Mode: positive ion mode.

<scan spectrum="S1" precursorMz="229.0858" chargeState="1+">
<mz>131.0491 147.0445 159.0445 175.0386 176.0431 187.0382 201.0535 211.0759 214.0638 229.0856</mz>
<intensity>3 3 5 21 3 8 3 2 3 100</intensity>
<ion>"C9H7O+ loss of C5H6O2" "C9H7O2+ loss of C5H6O" "C10H7O2+ loss of C4H6O" "C10H7O3+ loss of C4H6" "" "C11H7O3+ loss of C3H6" "C12H9O3+ loss of C2H4" "C14H11O2+ loss of H2O" "" "C14H13O3+ (precursor)"</ion>
</scan>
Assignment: Composition C14H13O3+; not identified further. Eluted at 4.8 min.

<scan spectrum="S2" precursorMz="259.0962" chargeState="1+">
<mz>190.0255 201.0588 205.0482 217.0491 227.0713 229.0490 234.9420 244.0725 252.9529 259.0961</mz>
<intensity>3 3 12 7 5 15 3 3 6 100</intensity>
<ion>"" "" "C11H9O4+ loss of C4H6" "C12H9O4+ loss of C3H6" "C14H11O3+ loss of CH4O" "C13H9O4+ loss of C2H6" "" "" "" "C15H15O4+ (precursor)"</ion>
</scan>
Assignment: Composition C15H15O4+; not identified further. Eluted at 5.1 min.

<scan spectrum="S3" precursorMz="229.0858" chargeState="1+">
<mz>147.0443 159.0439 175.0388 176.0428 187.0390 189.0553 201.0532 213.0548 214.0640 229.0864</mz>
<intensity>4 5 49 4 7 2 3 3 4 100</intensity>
<ion>"C9H7O2+ loss of C5H6O" "C10H7O2+ loss of C4H6O" "C10H7O3+ loss of C4H6" "" "C11H7O3+ loss of C3H6" "" "C12H9O3+ loss of C2H4" "C13H9O3+ loss of CH4" "" "C14H13O3+ (precursor)"</ion>
</scan>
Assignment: Composition C14H13O3+; not identified further. Eluted at 4.8 min.

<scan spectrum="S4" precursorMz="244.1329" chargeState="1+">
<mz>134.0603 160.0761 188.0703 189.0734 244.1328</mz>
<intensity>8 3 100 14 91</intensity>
<ion>"C8H8NO+" "" "C11H10NO2+ loss of C4H8" "" "C15H18NO2+ (precursor)"</ion>
</scan>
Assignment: Likely formula C15H17NO2 ([M+H]+, ion C15H18NO2+). Likely class: Quinolines and derivatives. Eluted at 4.9 min.
Ranked candidates for C15H17NO2 [M+H]+: Cn1c(=O)c2c(c3ccccc31)OC(C)(C)CC2, p=0.20; not listed, p=0.80

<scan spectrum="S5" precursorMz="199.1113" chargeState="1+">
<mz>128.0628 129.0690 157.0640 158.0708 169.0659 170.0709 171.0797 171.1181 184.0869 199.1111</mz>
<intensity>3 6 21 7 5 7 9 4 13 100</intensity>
<ion>"" "C10H9+ loss of C4H6O" "C11H9O+ loss of C3H6" "" "C12H9O+ loss of C2H6" "" "C12H11O+ loss of C2H4" "C13H15+ loss of CO" "" "C14H15O+ (precursor)"</ion>
</scan>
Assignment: Composition C14H15O+; not identified further. Eluted at 4.6 min.

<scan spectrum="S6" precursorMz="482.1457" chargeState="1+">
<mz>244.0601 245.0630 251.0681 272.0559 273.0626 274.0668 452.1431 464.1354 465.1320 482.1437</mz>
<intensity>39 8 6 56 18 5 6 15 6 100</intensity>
<ion>"C13H10NO4+" "" "C16H11O3+" "C14H10NO5+" "" "" "" "C25H22NO8+ loss of H2O" "" "C25H24NO9+ (precursor)"</ion>
</scan>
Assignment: Likely formula C25H23NO9 ([M+H]+, ion C25H24NO9+). Eluted at 5.1 min.

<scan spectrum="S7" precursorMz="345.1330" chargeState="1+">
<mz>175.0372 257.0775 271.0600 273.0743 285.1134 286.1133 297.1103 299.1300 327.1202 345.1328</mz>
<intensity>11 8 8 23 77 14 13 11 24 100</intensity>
<ion>"C10H7O3+" "" "C15H11O5+ loss of C4H10O" "C15H13O5+ loss of C4H8O" "C17H17O4+ loss of C2H4O2" "" "C18H17O4+ loss of CH4O2" "C18H19O4+ loss of CH2O2" "C19H19O5+ loss of H2O" "C19H21O6+ (precursor)"</ion>
</scan>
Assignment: Best ion formula, uncertain: C19H21O6+. Eluted at 5.1 min.

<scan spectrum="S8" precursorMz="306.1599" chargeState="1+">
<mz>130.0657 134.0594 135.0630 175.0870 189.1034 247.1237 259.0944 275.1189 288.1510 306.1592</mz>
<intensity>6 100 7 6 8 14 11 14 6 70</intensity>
<ion>"C9H8N+" "C8H8NO+" "" "C10H11N2O+" "C11H13N2O+" "C17H15N2+ loss of C2H5NO" "" "C18H15N2O+ loss of CH5N" "C19H18N3+ loss of H2O" "C19H20N3O+ (precursor)"</ion>
</scan>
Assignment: Likely formula C19H19N3O ([M+H]+, ion C19H20N3O+). Eluted at 4.8 min.

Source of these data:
Organism or sample type: Citrus sinensis
Mass spectrometer: maXis 4G
Preparation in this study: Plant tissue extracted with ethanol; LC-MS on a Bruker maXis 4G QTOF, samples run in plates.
This injection: hlb disease rating: 4.5; strain: Ruby Red; health: Sick; genotype: rootstock: 897 (Cleo x Flying Dragon Trifoliate); material: Roots
Title: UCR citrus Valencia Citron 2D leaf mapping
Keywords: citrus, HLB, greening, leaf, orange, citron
